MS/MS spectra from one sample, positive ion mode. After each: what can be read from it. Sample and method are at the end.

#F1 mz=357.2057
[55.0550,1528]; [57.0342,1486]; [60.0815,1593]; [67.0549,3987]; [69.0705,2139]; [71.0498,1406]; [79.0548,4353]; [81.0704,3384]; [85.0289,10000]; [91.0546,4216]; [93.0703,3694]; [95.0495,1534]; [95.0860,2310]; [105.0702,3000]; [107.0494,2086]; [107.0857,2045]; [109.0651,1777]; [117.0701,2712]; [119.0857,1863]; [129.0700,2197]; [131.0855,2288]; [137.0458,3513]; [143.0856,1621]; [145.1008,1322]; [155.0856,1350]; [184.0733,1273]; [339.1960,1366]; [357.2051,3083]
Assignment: Level 4: C22H29O4+. Retention time: 146 s.
Annotated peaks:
- m/z 55.0550 C4H7+
- m/z 57.0342 C3H5O+
- m/z 67.0549 C5H7+
- m/z 69.0705 C5H9+
- m/z 71.0498 C4H7O+
- m/z 79.0548 C6H7+
- m/z 81.0704 C6H9+
- m/z 85.0289 C4H5O2+
- m/z 91.0546 C7H7+
- m/z 93.0703 C7H9+
- m/z 95.0495 C6H7O+
- m/z 95.0860 C7H11+
- m/z 105.0702 C8H9+
- m/z 107.0494 C7H7O+
- m/z 107.0857 C8H11+
- m/z 109.0651 C7H9O+
- m/z 117.0701 C9H9+
- m/z 119.0857 C9H11+
- m/z 129.0700 C10H9+
- m/z 131.0855 C10H11+
- m/z 143.0856 C11H11+
- m/z 145.1008 C11H13+
- m/z 155.0856 C12H11+
- m/z 339.1960 C22H27O3+ (loss of H2O)
- m/z 357.2051 C22H29O4+ precursor

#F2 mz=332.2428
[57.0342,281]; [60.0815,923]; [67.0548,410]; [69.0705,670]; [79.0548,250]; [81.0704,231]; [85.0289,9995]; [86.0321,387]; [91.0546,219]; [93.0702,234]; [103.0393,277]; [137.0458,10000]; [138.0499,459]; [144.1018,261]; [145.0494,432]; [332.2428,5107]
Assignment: [M+H]+ of CAR 10:0;O, C17H33NO5 (rule-based lipid annotation). Only the carbons, unsaturation and extra oxygens of the chain are known. Retention time: 146 s.
Annotated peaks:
- m/z 60.0815 C3H10N+
- m/z 67.0548 C5H7+
- m/z 69.0705 C5H9+
- m/z 85.0289 C4H5O2+
- m/z 137.0458 C4H9O5+
- m/z 145.0494 C6H9O4+
- m/z 332.2428 C17H34NO5+ precursor

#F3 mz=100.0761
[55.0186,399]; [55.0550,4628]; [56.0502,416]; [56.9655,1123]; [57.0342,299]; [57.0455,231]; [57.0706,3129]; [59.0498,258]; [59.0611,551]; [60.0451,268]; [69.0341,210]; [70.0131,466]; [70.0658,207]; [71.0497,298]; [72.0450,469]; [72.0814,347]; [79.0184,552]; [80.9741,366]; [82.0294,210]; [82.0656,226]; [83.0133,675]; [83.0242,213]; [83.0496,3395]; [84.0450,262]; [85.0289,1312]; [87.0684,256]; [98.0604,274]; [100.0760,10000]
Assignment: Composition C5H10NO+; not identified further. Retention time: 147 s.
Annotated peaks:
- m/z 55.0186 C3H3O+ (loss of C2H7N)
- m/z 55.0550 C4H7+ (loss of CH3NO)
- m/z 56.0502 C3H6N+ (loss of C2H4O)
- m/z 57.0342 C3H5O+ (loss of C2H5N)
- m/z 57.0706 C4H9+ (loss of HNCO)
- m/z 59.0498 C3H7O+ (loss of C2H3N)
- m/z 60.0451 C2H6NO+ (loss of C3H4)
- m/z 69.0341 C4H5O+ (loss of CH5N)
- m/z 70.0658 C4H8N+ (loss of CH2O)
- m/z 71.0497 C4H7O+ (loss of CH3N)
- m/z 72.0450 C3H6NO+ (loss of C2H4)
- m/z 72.0814 C4H10N+ (loss of CO)
- m/z 82.0656 C5H8N+ (loss of H2O)
- m/z 83.0496 C5H7O+ (loss of NH3)
- m/z 84.0450 C4H6NO+ (loss of CH4)
- m/z 100.0760 C5H10NO+ precursor

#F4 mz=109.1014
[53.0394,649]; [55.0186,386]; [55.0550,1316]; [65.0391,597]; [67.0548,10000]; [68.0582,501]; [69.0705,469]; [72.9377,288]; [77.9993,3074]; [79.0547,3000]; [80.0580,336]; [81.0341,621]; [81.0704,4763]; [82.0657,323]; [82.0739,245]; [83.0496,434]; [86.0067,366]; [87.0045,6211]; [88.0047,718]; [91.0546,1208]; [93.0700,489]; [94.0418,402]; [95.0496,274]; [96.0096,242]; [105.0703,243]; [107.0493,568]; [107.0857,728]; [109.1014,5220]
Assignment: Composition C8H13+; not identified further. Possibly formed in the source. Retention time: 148 s.
Annotated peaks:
- m/z 53.0394 C4H5+ (loss of C4H8)
- m/z 55.0550 C4H7+ (loss of C4H6)
- m/z 65.0391 C5H5+ (loss of C3H8)
- m/z 67.0548 C5H7+ (loss of C3H6)
- m/z 69.0705 C5H9+ (loss of C3H4)
- m/z 79.0547 C6H7+ (loss of C2H6)
- m/z 81.0704 C6H9+ (loss of C2H4)
- m/z 93.0700 C7H9+ (loss of CH4)
- m/z 109.1014 C8H13+ precursor

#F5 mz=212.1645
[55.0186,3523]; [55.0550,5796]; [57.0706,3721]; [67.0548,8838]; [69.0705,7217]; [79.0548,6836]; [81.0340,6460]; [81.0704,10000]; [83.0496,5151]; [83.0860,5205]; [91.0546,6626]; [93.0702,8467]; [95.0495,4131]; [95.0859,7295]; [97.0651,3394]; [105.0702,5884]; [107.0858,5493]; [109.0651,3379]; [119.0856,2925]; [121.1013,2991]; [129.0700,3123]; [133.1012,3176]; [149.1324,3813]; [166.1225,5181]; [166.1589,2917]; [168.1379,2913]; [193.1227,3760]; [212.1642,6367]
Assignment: Composition C12H22NO2+; not identified further. Retention time: 148 s.
Annotated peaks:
- m/z 55.0186 C3H3O+
- m/z 55.0550 C4H7+
- m/z 57.0706 C4H9+
- m/z 67.0548 C5H7+
- m/z 69.0705 C5H9+
- m/z 79.0548 C6H7+
- m/z 81.0340 C5H5O+
- m/z 81.0704 C6H9+
- m/z 83.0496 C5H7O+
- m/z 83.0860 C6H11+
- m/z 91.0546 C7H7+
- m/z 93.0702 C7H9+
- m/z 95.0495 C6H7O+
- m/z 95.0859 C7H11+
- m/z 97.0651 C6H9O+
- m/z 105.0702 C8H9+
- m/z 107.0858 C8H11+
- m/z 109.0651 C7H9O+
- m/z 119.0856 C9H11+ (loss of C3H11NO2)
- m/z 121.1013 C9H13+ (loss of C3H9NO2)
- m/z 133.1012 C10H13+ (loss of C2H9NO2)
- m/z 149.1324 C11H17+ (loss of CH5NO2)
- m/z 166.1225 C10H16NO+ (loss of C2H6O)
- m/z 166.1589 C11H20N+ (loss of CH2O2)
- m/z 168.1379 C10H18NO+ (loss of C2H4O)
- m/z 212.1642 C12H22NO2+ precursor

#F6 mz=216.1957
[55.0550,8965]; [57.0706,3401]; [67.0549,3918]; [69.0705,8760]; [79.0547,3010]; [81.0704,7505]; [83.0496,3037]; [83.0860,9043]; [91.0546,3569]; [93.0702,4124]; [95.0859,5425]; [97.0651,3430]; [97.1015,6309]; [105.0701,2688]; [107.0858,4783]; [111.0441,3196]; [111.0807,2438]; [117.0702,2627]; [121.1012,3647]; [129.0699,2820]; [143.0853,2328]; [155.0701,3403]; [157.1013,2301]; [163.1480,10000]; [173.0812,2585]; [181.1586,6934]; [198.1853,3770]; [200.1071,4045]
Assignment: Composition C12H26NO2+; not identified further. Retention time: 148 s.
Annotated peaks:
- m/z 55.0550 C4H7+
- m/z 57.0706 C4H9+
- m/z 67.0549 C5H7+
- m/z 69.0705 C5H9+
- m/z 79.0547 C6H7+
- m/z 81.0704 C6H9+
- m/z 83.0496 C5H7O+
- m/z 83.0860 C6H11+
- m/z 91.0546 C7H7+
- m/z 93.0702 C7H9+
- m/z 95.0859 C7H11+
- m/z 97.0651 C6H9O+
- m/z 97.1015 C7H13+
- m/z 105.0701 C8H9+
- m/z 107.0858 C8H11+
- m/z 111.0807 C7H11O+
- m/z 121.1012 C9H13+ (loss of C3H13NO2)
- m/z 163.1480 C12H19+ (loss of 2 H2O + NH3)
- m/z 181.1586 C12H21O+ (loss of H2O + NH3)
- m/z 198.1853 C12H24NO+ (loss of H2O)

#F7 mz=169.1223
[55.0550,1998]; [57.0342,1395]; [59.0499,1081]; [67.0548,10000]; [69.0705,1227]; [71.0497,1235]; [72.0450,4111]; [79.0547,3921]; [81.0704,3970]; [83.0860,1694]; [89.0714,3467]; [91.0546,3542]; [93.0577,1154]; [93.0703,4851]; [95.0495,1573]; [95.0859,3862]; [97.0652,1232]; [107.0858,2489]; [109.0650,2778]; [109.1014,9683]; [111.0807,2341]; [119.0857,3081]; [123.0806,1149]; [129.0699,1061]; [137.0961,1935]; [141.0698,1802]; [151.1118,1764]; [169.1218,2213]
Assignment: Composition C10H17O2+; not identified further. Retention time: 149 s.
Annotated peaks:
- m/z 55.0550 C4H7+
- m/z 57.0342 C3H5O+
- m/z 59.0499 C3H7O+
- m/z 67.0548 C5H7+
- m/z 69.0705 C5H9+
- m/z 71.0497 C4H7O+ (loss of C6H10O)
- m/z 79.0547 C6H7+ (loss of C4H10O2)
- m/z 81.0704 C6H9+ (loss of C4H8O2)
- m/z 83.0860 C6H11+ (loss of C4H6O2)
- m/z 91.0546 C7H7+ (loss of C3H10O2)
- m/z 93.0703 C7H9+ (loss of C3H8O2)
- m/z 95.0495 C6H7O+ (loss of C4H10O)
- m/z 95.0859 C7H11+ (loss of C3H6O2)
- m/z 97.0652 C6H9O+ (loss of C4H8O)
- m/z 107.0858 C8H11+ (loss of C2H6O2)
- m/z 109.0650 C7H9O+ (loss of C3H8O)
- m/z 109.1014 C8H13+ (loss of C2H4O2)
- m/z 111.0807 C7H11O+ (loss of C3H6O)
- m/z 119.0857 C9H11+ (loss of CH6O2)
- m/z 123.0806 C8H11O+ (loss of C2H6O)
- m/z 137.0961 C9H13O+ (loss of CH4O)
- m/z 151.1118 C10H15O+ (loss of H2O)
- m/z 169.1218 C10H17O2+ precursor

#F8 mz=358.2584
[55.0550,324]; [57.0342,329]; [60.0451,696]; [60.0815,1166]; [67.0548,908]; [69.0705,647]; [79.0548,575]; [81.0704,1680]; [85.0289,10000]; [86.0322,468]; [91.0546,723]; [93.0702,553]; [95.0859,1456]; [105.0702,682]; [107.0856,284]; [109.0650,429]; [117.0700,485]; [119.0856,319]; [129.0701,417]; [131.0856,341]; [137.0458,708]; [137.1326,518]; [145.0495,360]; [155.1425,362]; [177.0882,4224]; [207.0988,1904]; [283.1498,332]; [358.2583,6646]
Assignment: acylcarnitine; CAR 12:1;O; C19H35NO5; [M+H]+. Retention time: 151 s.
Annotated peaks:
- m/z 60.0451 C2H6NO+
- m/z 60.0815 C3H10N+
- m/z 67.0548 C5H7+
- m/z 69.0705 C5H9+
- m/z 79.0548 C6H7+
- m/z 81.0704 C6H9+
- m/z 85.0289 C4H5O2+
- m/z 91.0546 C7H7+
- m/z 93.0702 C7H9+
- m/z 95.0859 C7H11+
- m/z 105.0702 C8H9+
- m/z 109.0650 C7H9O+
- m/z 117.0700 C9H9+
- m/z 129.0701 C10H9+
- m/z 137.0458 C4H9O5+
- m/z 137.1326 C10H17+
- m/z 358.2583 C19H36NO5+ precursor

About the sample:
Source: Mus musculus
Instrument: Q Exactive
Run details: extract: dichloromethane-methanol (3:1); material: heart slices; method: C8 column, positive mode, Q Exactive
Dataset: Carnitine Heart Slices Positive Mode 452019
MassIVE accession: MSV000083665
